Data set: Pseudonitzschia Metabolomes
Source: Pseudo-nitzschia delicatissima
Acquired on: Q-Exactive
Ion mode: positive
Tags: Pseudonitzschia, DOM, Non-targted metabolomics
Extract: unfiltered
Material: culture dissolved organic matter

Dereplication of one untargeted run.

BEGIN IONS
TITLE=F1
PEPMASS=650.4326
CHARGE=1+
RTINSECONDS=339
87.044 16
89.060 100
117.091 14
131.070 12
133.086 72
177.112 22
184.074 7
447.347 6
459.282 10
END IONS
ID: C29H64NO14+; most likely C29H60O14 as [M+NH4]+. No structure assigned. Likely class: Organooxygen compounds. (p = 0.91)

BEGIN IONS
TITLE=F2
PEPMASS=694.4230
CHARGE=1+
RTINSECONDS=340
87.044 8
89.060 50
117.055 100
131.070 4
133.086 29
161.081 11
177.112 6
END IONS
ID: C30H64NO16+; most likely C30H60O16 as [M+NH4]+. No structure assigned. (p = 0.94).
Ranked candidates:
- COCCOCCOCCOCCOCCOCCOCCOCCOCCOCCOCCOCCOCCOCC(=O)OC as [M+NH4]+ (0.16)
- COC(=O)CCOCCOCCOCCOCCOCCOCCOCCOCCOCCOCCOCCOCCOCCO as [M+NH4]+ (in silico) (0.09)
- NOCCOCCOCCOCCOCCOCCOCCOCCOCCOCCOCCOCCOCCOCCOCCO as [M+H]+ (0.03)
- something else (0.72)

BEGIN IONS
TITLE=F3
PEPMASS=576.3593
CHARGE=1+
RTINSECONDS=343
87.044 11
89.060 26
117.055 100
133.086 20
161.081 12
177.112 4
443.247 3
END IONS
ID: C25H54NO13+; most likely C25H50O13 as [M+NH4]+. No structure assigned. Likely class: Carboxylic acids and derivatives. (p = 0.98).
Ranked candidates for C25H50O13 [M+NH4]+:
- CCOCCOCCOCCOCCOCCOCCOCCOCCOCCOCCOCC(=O)OC (0.29)
- CCOC(=O)CCOCCOCCOCCOCCOCCOCCOCCOCCOCCOCCO (0.06)
- something else (0.65)

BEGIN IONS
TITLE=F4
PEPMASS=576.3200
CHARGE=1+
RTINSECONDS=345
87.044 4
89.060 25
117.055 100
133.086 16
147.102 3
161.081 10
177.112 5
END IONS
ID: C24H50NO14+; most likely C24H46O14 as [M+NH4]+. No structure assigned. Likely class: Carboxylic acids and derivatives. (p = 0.98).
Ranked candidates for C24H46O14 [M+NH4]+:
- O=C(O)CCOCCOCCOCCOCCOCCOCCOCCOCCOCCOCCC(=O)O (0.24)
- COC(=O)COCCOCCOCCOCCOCCOCCOCCOCCOCCOCC(=O)OC (0.22)
- something else (0.54)

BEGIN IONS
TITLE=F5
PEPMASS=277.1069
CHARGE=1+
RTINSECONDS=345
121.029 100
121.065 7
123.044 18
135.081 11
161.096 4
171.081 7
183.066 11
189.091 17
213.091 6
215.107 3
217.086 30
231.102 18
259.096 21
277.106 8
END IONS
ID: C15H17O5+; most likely C15H16O5 as [M+H]+. No structure assigned. (p = 0.91)

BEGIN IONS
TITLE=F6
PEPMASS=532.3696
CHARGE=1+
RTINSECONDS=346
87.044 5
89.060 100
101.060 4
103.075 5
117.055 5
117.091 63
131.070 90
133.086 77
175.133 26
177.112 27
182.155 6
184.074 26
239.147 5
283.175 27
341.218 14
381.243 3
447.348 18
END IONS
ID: C24H54NO11+; most likely C24H50O11 as [M+NH4]+. No structure assigned. (p = 0.98).
Ranked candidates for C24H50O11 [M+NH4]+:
- CC(CO)OCC(C)OCC(C)OCC(C)OCCOCCOCCOCCOCCOCCO (in silico) (0.16)
- something else (0.84)

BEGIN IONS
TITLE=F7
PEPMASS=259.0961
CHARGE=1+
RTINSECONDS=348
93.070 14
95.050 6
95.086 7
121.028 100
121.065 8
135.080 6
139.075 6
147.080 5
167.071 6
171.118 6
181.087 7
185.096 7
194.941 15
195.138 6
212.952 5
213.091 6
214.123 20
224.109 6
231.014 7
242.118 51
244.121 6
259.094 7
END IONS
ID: The ion is C15H15O4+. (p = 0.95)

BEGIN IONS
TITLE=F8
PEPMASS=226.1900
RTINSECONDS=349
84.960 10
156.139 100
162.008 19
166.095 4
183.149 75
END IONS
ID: No annotation.

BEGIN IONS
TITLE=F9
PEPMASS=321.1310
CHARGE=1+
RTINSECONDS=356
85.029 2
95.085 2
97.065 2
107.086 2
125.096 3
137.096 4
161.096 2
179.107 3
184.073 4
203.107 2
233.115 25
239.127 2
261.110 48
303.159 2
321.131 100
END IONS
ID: C15H22NaO6+; most likely C15H22O6 as [M+Na]+. No structure assigned. (p = 0.93)

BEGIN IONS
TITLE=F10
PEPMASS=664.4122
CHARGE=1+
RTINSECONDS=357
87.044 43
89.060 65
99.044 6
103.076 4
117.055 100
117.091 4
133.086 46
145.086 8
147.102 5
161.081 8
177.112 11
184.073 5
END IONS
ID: C29H62NO15+; most likely C29H58O15 as [M+NH4]+. No structure assigned. (p = 0.95).
Ranked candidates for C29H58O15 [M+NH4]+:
- CCOCCOCCOCCOCCOCCOCCOCCOCCOCCOCCOCCOCCOCC(=O)OC (0.17)
- CCOC(=O)CCOCCOCCOCCOCCOCCOCCOCCOCCOCCOCCOCCOCCO (0.05)
- something else (0.78)

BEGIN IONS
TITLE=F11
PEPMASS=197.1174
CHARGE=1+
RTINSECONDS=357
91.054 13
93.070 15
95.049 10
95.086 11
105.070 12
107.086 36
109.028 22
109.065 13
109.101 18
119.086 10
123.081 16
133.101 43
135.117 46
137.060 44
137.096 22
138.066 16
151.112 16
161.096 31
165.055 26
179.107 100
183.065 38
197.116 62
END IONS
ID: The ion is C11H17O3+. (p = 1.00)

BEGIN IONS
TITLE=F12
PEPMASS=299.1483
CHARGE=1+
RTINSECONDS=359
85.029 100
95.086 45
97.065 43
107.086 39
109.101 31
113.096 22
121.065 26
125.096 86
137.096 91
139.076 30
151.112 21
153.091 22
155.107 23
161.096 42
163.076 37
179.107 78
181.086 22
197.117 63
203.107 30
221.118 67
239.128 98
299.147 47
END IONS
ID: C15H23O6+; most likely C15H22O6 as [M+H]+. No structure assigned. (p = 0.92)

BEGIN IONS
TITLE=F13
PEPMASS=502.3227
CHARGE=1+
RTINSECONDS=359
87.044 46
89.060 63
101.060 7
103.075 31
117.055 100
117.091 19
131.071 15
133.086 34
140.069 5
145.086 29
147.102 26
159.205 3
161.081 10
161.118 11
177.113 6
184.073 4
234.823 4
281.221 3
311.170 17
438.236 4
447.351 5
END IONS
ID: C22H48NO11+; most likely C22H44O11 as [M+NH4]+. No structure assigned. (p = 0.96).
Ranked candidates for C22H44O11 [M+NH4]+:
- COC(=O)COCCOCCOCCOCCOCCOCCOCCOCCOC(C)C (0.23)
- CCOCCOCCOCCOCCOCCOCCOCCOCCOCCC(=O)OC (0.18)
- CCOC(=O)CCOCCOCCOCCOCCOCCOCCOCCOCCOC (0.09)
- something else (0.50)

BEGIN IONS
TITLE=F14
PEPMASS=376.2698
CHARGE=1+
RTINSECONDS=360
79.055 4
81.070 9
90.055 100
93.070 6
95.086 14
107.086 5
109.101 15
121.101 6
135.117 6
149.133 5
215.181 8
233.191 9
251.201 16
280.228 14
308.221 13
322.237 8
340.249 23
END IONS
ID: C19H38NO6+; most likely C19H37NO6 as [M+H]+. No structure assigned. Likely class: Carboxylic acids and derivatives. (p = 0.99)

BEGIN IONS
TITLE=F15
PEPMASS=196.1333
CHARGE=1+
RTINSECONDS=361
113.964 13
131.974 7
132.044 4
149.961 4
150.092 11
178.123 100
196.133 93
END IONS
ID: The ion is C11H18NO2+. Possibly formed in the source. (p = 1.00)

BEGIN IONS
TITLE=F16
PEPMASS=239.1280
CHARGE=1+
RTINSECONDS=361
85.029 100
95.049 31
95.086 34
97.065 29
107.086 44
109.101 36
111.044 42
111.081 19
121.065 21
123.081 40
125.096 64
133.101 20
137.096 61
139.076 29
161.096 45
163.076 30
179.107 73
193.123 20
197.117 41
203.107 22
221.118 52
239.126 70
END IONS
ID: No confident match or formula.

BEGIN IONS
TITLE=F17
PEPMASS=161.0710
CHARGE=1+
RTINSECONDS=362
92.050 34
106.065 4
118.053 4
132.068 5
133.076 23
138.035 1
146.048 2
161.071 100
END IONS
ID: C9H9N2O+; most likely C9H8N2O as [M+H]+. No structure assigned. (p = 0.95)

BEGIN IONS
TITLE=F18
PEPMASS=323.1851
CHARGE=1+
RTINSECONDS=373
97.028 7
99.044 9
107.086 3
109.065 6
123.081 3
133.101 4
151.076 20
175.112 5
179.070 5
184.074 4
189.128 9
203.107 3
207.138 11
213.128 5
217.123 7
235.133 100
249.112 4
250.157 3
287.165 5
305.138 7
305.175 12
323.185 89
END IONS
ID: The ion is C18H27O5+. (p = 1.00)

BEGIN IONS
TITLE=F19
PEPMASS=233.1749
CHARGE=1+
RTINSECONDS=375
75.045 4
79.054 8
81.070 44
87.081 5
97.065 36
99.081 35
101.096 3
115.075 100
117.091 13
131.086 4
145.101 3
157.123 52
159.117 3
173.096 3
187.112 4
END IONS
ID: The ion is C12H25O4+. (p = 0.99)

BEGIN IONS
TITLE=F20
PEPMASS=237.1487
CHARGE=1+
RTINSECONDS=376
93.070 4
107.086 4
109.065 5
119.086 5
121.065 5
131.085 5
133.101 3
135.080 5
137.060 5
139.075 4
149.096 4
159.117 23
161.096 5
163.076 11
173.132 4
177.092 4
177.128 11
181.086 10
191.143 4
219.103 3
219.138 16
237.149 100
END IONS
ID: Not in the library, but it fragments like parthenolide (C=C1C(=O)OC2C1CCC(C)=CCCC1(C)OC21) offset by -12.0000 = -C. Likely C14H20O3, observed as [M+H]+. Treat the relationship as a lead only.

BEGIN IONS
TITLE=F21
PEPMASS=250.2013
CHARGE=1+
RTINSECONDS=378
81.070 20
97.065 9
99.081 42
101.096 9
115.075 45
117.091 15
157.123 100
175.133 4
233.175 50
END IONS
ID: C12H28NO4+; most likely C12H24O4 as [M+NH4]+. No structure assigned. (p = 0.97)

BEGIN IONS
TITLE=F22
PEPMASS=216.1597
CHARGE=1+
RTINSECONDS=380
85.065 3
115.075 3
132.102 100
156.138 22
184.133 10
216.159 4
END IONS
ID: C11H22NO3+; most likely C11H21NO3 as [M+H]+. No structure assigned. (p = 0.99)

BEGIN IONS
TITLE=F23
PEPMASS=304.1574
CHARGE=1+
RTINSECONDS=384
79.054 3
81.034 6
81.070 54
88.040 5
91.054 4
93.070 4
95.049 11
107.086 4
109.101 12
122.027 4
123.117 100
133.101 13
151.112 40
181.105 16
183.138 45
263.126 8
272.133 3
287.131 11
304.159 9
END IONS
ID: The ion is C14H26NO4S+. (p = 0.98)

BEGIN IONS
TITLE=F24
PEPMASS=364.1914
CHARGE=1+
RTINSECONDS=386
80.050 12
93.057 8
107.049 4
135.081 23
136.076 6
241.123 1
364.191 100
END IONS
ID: C23H26NO3+; most likely C23H26NO3 as [M]+. No structure assigned. Likely class: Benzene and substituted derivatives. (p = 0.91).
Ranked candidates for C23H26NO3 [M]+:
- CC(C)(c1ccc(O)cc1)c1ccc(OCC(O)C[n+]2ccccc2)cc1 (in silico) (0.21)
- something else (0.79)

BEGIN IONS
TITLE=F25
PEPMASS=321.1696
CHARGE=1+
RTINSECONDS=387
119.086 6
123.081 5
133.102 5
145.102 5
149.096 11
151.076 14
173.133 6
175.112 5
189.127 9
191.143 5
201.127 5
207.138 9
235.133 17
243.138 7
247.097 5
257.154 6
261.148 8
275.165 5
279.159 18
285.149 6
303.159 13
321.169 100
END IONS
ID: The ion is C18H25O5+. (p = 0.98)
